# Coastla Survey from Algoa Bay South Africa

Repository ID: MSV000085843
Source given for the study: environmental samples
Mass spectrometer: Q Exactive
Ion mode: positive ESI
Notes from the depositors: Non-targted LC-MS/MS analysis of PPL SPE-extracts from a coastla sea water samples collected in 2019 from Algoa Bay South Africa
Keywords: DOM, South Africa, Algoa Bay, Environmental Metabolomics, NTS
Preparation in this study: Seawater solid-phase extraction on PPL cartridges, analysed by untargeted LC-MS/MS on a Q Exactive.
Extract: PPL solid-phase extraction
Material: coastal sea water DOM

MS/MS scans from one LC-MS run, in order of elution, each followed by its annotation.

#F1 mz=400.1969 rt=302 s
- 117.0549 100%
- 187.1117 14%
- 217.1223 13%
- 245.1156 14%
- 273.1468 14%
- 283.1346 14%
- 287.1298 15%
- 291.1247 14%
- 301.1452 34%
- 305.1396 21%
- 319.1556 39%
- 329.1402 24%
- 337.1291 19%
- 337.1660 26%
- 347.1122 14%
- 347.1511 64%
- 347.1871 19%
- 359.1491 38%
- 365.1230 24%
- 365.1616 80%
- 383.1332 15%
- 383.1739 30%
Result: Likely formula C19H26O8 ([M+NH4]+, ion C19H30NO8+).
Fragment ions: 365.1616: C19H25O7+ (H2O + NH3 lost) | 337.1660: C18H25O6+ (CH5NO2 lost) | 337.1291: C17H21O7+ (C2H9NO lost) | 329.1402: C19H21O5+ (H9NO3 lost) | 319.1556: C18H23O5+ (CH7NO3 lost) | 305.1396: C17H21O5+ (C2H9NO3 lost) | 217.1223: C14H17O2+ | 187.1117: C13H15O+ | 117.0549: C5H9O3+

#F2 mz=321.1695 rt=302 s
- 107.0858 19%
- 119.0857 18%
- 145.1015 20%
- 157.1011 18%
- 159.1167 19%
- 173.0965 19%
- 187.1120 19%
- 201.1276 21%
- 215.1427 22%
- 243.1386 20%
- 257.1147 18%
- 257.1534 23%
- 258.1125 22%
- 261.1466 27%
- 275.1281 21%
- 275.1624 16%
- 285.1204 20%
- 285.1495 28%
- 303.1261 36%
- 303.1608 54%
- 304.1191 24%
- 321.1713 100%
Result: Composition C18H25O5+; not identified further.
Fragment ions: 321.1713: C18H25O5+ precursor | 303.1608: C18H23O4+ (H2O lost) | 285.1495: C18H21O3+ (2 H2O lost) | 275.1281: C16H19O4+ (C2H6O lost) | 257.1534: C17H21O2+ (CH2O2 + H2O lost) | 243.1386: C16H19O2+ (C2H6O3 lost) | 215.1427: C15H19O+ | 201.1276: C14H17O+ | 187.1120: C13H15O+ | 173.0965: C12H13O+ | 159.1167: C12H15+ | 157.1011: C12H13+ | 119.0857: C9H11+ | 107.0858: C8H11+

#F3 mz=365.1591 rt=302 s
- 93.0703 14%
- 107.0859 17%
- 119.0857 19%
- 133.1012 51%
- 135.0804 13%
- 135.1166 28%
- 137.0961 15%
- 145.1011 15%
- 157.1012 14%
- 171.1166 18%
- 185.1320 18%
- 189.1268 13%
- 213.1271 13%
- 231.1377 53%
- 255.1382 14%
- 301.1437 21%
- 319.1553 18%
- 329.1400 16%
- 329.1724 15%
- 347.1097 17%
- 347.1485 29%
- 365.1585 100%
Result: Likely formula C19H24O7 ([M+H]+, ion C19H25O7+).
Fragment ions: 365.1585: C19H25O7+ precursor | 329.1400: C19H21O5+ (2 H2O lost) | 319.1553: C18H23O5+ (CH2O2 lost) | 301.1437: C18H21O4+ (CH2O2 + H2O lost) | 255.1382: C17H19O2+ | 231.1377: C15H19O2+ | 213.1271: C15H17O+ | 185.1320: C14H17+ | 171.1166: C13H15+ | 157.1012: C12H13+ | 137.0961: C9H13O+ | 135.1166: C10H15+ | 135.0804: C9H11O+ | 119.0857: C9H11+ | 107.0859: C8H11+ | 93.0703: C7H9+

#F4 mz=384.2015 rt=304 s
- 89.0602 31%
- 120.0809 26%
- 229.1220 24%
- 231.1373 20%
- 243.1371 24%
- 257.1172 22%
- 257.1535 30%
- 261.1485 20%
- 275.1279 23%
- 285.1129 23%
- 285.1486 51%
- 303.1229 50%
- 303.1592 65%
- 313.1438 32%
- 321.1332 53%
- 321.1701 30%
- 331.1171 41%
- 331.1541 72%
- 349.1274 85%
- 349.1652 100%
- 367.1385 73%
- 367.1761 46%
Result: Composition C19H30NO7+; not identified further.
Fragment ions: 367.1761: C19H27O7+ (NH3 lost) | 349.1652: C19H25O6+ (H2O + NH3 lost) | 331.1541: C19H23O5+ (2 H2O + NH3 lost) | 321.1701: C18H25O5+ (CH5NO2 lost) | 321.1332: C17H21O6+ (C2H9NO lost) | 313.1438: C19H21O4+ (H9NO3 lost) | 303.1592: C18H23O4+ (CH7NO3 lost) | 303.1229: C17H19O5+ (C2H11NO2 lost) | 285.1486: C18H21O3+ (CH9NO4 lost) | 285.1129: C17H17O4+ (C2H13NO3 lost) | 275.1279: C16H19O4+ | 261.1485: C16H21O3+ | 257.1535: C17H21O2+ | 257.1172: C16H17O3+ | 89.0602: C4H9O2+

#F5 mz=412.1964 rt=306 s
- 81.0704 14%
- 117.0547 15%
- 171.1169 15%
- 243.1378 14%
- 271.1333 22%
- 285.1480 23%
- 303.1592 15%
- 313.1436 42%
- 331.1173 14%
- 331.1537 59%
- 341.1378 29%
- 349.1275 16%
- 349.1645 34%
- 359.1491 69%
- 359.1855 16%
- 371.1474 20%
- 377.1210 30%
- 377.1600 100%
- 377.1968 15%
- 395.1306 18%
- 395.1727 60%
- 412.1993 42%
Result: Likely formula C20H26O8 ([M+NH4]+, ion C20H30NO8+).
Fragment ions: 412.1993: C20H30NO8+ precursor | 377.1600: C20H25O7+ (H2O + NH3 lost) | 359.1491: C20H23O6+ (2 H2O + NH3 lost) | 349.1645: C19H25O6+ (CH5NO2 lost) | 331.1537: C19H23O5+ (CH7NO3 lost) | 331.1173: C18H19O6+ (C2H11NO2 lost) | 313.1436: C19H21O4+ (CH9NO4 lost) | 303.1592: C18H23O4+ | 271.1333: C17H19O3+ | 243.1378: C16H19O2+ | 171.1169: C13H15+ | 117.0547: C5H9O3+ | 81.0704: C6H9+
